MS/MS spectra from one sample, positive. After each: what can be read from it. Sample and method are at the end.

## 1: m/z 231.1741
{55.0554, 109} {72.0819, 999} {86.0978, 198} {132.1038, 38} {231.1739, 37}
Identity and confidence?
No confident match or formula. Retention time: 3.4 min.

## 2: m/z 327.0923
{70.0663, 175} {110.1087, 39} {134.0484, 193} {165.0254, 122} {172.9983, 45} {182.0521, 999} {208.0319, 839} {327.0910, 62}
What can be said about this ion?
No confident match or formula. Retention time: 3.6 min.

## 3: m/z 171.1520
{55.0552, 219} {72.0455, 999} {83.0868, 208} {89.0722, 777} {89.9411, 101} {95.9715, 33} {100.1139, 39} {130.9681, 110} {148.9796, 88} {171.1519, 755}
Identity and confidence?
Not annotated. Retention time: 3.7 min.

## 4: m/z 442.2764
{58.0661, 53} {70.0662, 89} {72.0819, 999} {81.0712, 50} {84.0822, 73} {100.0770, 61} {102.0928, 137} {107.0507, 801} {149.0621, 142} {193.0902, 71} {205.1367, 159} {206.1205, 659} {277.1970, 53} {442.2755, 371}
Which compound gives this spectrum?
Unassigned. Retention time: 3.8 min.

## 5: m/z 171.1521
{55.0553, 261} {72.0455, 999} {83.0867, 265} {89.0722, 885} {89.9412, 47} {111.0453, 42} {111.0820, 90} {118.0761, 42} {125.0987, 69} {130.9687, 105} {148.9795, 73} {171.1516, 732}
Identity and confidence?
Not annotated. Retention time: 3.9 min.

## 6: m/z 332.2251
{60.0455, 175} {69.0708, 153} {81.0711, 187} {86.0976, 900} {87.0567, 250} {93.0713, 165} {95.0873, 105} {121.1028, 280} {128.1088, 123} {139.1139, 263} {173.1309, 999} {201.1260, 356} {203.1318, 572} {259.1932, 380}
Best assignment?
Unknown. Retention time: 4.0 min.

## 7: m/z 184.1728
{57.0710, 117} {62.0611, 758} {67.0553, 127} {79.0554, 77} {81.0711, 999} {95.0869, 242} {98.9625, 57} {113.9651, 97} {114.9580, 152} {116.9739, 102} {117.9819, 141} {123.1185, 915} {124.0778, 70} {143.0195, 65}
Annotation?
Unassigned. Retention time: 4.0 min.

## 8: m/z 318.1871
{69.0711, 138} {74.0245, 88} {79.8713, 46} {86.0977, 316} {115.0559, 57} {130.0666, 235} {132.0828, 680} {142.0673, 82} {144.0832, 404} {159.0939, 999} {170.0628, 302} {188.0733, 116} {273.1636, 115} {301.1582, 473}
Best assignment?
Not annotated. Retention time: 4.0 min.

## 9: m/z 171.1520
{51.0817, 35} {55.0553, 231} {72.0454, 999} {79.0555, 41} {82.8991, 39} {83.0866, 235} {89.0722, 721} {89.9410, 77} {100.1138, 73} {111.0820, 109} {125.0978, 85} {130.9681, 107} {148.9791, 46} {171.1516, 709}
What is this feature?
Unassigned. Retention time: 4.4 min.

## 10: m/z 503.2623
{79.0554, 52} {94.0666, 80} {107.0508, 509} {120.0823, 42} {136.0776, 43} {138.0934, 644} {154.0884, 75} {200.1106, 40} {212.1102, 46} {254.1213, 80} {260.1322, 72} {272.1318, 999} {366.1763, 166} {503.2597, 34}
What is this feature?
No confident match or formula. Retention time: 4.6 min.

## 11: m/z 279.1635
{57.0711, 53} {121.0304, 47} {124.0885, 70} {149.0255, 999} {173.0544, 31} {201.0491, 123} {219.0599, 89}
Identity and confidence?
Not annotated. Retention time: 4.7 min.

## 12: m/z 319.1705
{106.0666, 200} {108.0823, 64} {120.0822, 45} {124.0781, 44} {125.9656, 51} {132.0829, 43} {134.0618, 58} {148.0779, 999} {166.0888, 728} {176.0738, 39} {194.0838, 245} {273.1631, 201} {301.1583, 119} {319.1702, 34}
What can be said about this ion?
No confident match or formula. Retention time: 4.7 min.

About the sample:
Source: Mus musculus
MS platform: Q Exactive
Study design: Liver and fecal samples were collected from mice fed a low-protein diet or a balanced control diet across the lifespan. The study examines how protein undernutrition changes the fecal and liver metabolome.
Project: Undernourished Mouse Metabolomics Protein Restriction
